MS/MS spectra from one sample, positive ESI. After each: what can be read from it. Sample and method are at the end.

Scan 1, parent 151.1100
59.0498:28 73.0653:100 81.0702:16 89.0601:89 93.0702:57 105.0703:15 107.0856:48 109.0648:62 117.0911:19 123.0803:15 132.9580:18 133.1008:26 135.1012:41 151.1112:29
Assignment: The ion is C10H15O+. (p = 0.92). RT = 5.5 min.
Annotated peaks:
  59.0498 C3H7O+ loss of C7H8
  73.0653 C4H9O+ loss of C6H6
  81.0702 C6H9+ loss of C4H6O
  93.0702 C7H9+ loss of C3H6O
  105.0703 C8H9+ loss of C2H6O
  107.0856 C8H11+ loss of C2H4O
  109.0648 C7H9O+ loss of C3H6
  123.0803 C8H11O+ loss of C2H4
  133.1008 C10H13+ loss of H2O
  151.1112 C10H15O+ precursor

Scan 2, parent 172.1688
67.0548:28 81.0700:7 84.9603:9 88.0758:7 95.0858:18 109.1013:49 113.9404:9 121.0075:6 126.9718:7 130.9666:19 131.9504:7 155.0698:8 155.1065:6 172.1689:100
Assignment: The ion is C10H22NO+. (p = 0.99). RT = 5.4 min.
Annotated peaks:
  67.0548 C5H7+
  81.0700 C6H9+ loss of C4H13NO
  88.0758 C4H10NO+ loss of C6H12
  95.0858 C7H11+ loss of C3H11NO
  109.1013 C8H13+ loss of C2H9NO
  172.1689 C10H22NO+ precursor

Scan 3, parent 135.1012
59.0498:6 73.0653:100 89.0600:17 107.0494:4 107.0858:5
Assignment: The ion is C6H15O3+. Likely class: Organooxygen compounds. (p = 1.00). RT = 5.5 min.
Annotated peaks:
  59.0498 C3H7O+ loss of C3H8O2
  73.0653 C4H9O+ loss of C2H6O2
  89.0600 C4H9O2+ loss of C2H6O

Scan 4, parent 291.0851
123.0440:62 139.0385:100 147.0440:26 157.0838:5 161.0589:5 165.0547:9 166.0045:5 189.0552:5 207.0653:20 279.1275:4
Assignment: Putatively epicatechin (C15H14O6, [M+H]+): Oc1cc(O)c2c(c1)OC(c1ccc(O)c(O)c1)C(O)C2 Alternative with the same formula: 3`,4,4`,5,7-Pentahydroxyflavan (Oc1cc(O)c2c(c1)OC(c1ccc(O)c(O)c1)CC2O). (Flavonoids). RT = 5.4 min.
Annotated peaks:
  123.0440 C7H7O2+
  139.0385 C7H7O3+
  147.0440 C9H7O2+
  161.0589 C10H9O2+
  165.0547 C9H9O3+
  189.0552 C11H9O3+
  207.0653 C11H11O4+ loss of C4H4O2

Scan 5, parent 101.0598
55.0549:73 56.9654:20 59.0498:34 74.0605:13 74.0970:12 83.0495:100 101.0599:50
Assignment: Ion C5H9O2+, likely [M+H]+ of C5H8O2; structure open. (p = 0.99). RT = 5.5 min.
Annotated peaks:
  55.0549 C4H7+ loss of CH2O2
  59.0498 C3H7O+ loss of C2H2O
  83.0495 C5H7O+ loss of H2O
  101.0599 C5H9O2+ precursor
Chance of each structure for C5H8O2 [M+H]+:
  Acetylacetone, CC(=O)CC(C)=O (0.35)
  4-Oxopentanal, CC(=O)CCC=O (0.10)
  Glutaraldehyde, O=CCCCC=O (0.09)
  something else (0.46)

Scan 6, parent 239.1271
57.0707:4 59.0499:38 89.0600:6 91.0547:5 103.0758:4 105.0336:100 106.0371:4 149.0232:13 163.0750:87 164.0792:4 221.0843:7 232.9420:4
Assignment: Ion C13H19O4+, likely [M+H]+ of C13H18O4; structure open. (p = 0.99). RT = 5.4 min.
Annotated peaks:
  57.0707 C4H9+
  59.0499 C3H7O+
  89.0600 C4H9O2+
  91.0547 C7H7+
  103.0758 C5H11O2+
  105.0336 C7H5O+
  163.0750 C10H11O2+ loss of C3H8O2
Chance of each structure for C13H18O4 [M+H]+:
  2-[2-(2-methoxyethoxy)ethoxy]-1-phenylethanone, COCCOCCOCC(=O)c1ccccc1 (0.14)
  1-(2-hydroxypropoxy)propan-2-yl benzoate, CC(O)COCC(C)OC(=O)c1ccccc1 (0.09)
  something else (0.77)

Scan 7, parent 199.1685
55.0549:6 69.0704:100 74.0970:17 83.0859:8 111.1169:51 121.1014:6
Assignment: The ion is C12H23O2+. (p = 1.00). RT = 5.5 min.
Annotated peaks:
  55.0549 C4H7+
  69.0704 C5H9+
  83.0859 C6H11+
  111.1169 C8H15+ loss of C4H8O2
  121.1014 C9H13+ loss of C3H10O2

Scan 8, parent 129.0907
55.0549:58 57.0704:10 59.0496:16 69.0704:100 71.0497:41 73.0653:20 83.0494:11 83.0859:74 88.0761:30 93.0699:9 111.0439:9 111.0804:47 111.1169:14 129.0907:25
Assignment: Ion C7H13O2+, likely [M+H]+ of C7H12O2; structure open. (p = 0.92). RT = 5.4 min.
Annotated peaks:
  55.0549 C4H7+ loss of C3H6O2
  57.0704 C4H9+ loss of C3H4O2
  59.0496 C3H7O+ loss of C4H6O
  69.0704 C5H9+ loss of C2H4O2
  71.0497 C4H7O+ loss of C3H6O
  73.0653 C4H9O+ loss of C3H4O
  83.0494 C5H7O+ loss of C2H6O
  83.0859 C6H11+ loss of CH2O2
  93.0699 C7H9+ loss of 2 H2O
  111.0804 C7H11O+ loss of H2O
  129.0907 C7H13O2+ precursor

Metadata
Listed for the study as a whole: Bacteria, Fungi
Instrument: Q Exactive Plus
Preparation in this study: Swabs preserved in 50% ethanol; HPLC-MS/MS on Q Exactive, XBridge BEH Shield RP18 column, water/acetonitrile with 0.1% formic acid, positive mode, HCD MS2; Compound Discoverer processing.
Material: building material coupon swab
Setting: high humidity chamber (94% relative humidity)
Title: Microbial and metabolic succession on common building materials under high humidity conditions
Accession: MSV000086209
